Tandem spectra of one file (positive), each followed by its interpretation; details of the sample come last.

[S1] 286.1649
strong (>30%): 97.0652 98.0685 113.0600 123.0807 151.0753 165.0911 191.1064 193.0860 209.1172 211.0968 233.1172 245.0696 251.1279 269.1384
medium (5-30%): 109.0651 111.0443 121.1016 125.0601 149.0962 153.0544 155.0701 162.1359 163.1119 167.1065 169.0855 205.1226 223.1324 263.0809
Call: Likely formula C14H20O5 ([M+NH4]+, ion C14H24NO5+). tR 5.3 min.
Assigned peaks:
- 269.1384: C14H21O5+ (NH3 lost)
- 251.1279: C14H19O4+ (H2O + NH3 lost)
- 233.1172: C14H17O3+ (2 H2O + NH3 lost)
- 223.1324: C13H19O3+ (CH5NO2 lost)
- 211.0968: C11H15O4+ (C3H9NO lost)
- 209.1172: C12H17O3+ (C2H7NO2 lost)
- 205.1226: C13H17O2+ (CH7NO3 lost)
- 193.0860: C11H13O3+ (C3H11NO2 lost)
- 191.1064: C12H15O2+ (C2H9NO3 lost)
- 169.0855: C9H13O3+ (C5H11NO2 lost)
- 167.1065: C10H15O2+ (C4H9NO3 lost)
- 165.0911: C10H13O2+ (C4H11NO3 lost)
- 163.1119: C11H15O+ (C3H9NO4 lost)
- 155.0701: C8H11O3+ (C6H13NO2 lost)
- 153.0544: C8H9O3+ (C6H15NO2 lost)
- 151.0753: C9H11O2+ (C5H13NO3 lost)
- 149.0962: C10H13O+ (C4H11NO4 lost)
- 125.0601: C7H9O2+ (C7H15NO3 lost)
- 113.0600: C6H9O2+ (C8H15NO3 lost)
- 111.0443: C6H7O2+ (C8H17NO3 lost)
- 109.0651: C7H9O+ (C7H15NO4 lost)
- 97.0652: C6H9O+ (C8H15NO4 lost)

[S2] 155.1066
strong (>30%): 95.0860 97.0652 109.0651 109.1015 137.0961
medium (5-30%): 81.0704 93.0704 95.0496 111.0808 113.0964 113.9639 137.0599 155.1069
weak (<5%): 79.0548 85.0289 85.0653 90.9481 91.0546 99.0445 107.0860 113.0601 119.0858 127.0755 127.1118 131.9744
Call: The ion is C9H15O2+. tR 5.4 min.
Assigned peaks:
- 155.1069: precursor
- 127.1118: C8H15O+ (CO lost)
- 113.0964: C7H13O+ (C2H2O lost)
- 113.0601: C6H9O2+ (C3H6 lost)
- 111.0808: C7H11O+ (C2H4O lost)
- 109.1015: C8H13+ (CH2O2 lost)
- 109.0651: C7H9O+ (C2H6O lost)
- 97.0652: C6H9O+ (C3H6O lost)
- 95.0860: C7H11+ (C2H4O2 lost)
- 95.0496: C6H7O+ (C3H8O lost)
- 93.0704: C7H9+ (C2H6O2 lost)
- 81.0704: C6H9+ (C3H6O2 lost)

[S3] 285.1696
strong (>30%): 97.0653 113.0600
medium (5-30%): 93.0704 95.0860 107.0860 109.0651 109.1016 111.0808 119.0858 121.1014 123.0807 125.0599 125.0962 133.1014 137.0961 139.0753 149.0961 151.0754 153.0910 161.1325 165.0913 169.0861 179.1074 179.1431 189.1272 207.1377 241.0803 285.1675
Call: Likely formula C15H24O5 ([M+H]+, ion C15H25O5+). tR 5.4 min.
Assigned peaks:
- 285.1675: precursor
- 207.1377: C13H19O2+ (C2H6O3 lost)
- 189.1272: C13H17O+ (C2H8O4 lost)
- 179.1431: C12H19O+ (C3H6O4 lost)
- 179.1074: C11H15O2+ (C4H10O3 lost)
- 169.0861: C9H13O3+ (C6H12O2 lost)
- 165.0913: C10H13O2+ (C5H12O3 lost)
- 161.1325: C12H17+ (C3H8O5 lost)
- 153.0910: C9H13O2+ (C6H12O3 lost)
- 151.0754: C9H11O2+ (C6H14O3 lost)
- 149.0961: C10H13O+ (C5H12O4 lost)
- 133.1014: C10H13+ (C5H12O5 lost)
- 125.0962: C8H13O+ (C7H12O4 lost)
- 125.0599: C7H9O2+ (C8H16O3 lost)
- 119.0858: C9H11+ (C6H14O5 lost)
- 113.0600: C6H9O2+ (C9H16O3 lost)
- 111.0808: C7H11O+ (C8H14O4 lost)
- 109.1016: C8H13+ (C7H12O5 lost)
- 109.0651: C7H9O+ (C8H16O4 lost)
- 107.0860: C8H11+ (C7H14O5 lost)
- 97.0653: C6H9O+ (C9H16O4 lost)
- 95.0860: C7H11+ (C8H14O5 lost)
- 93.0704: C7H9+ (C8H16O5 lost)

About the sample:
Instrument: Q Exactive
Method: IODA acquisition, positive mode
Run type: blank
Dataset: IODA Seawater Metabolomics from California Redtide 2020
Tags: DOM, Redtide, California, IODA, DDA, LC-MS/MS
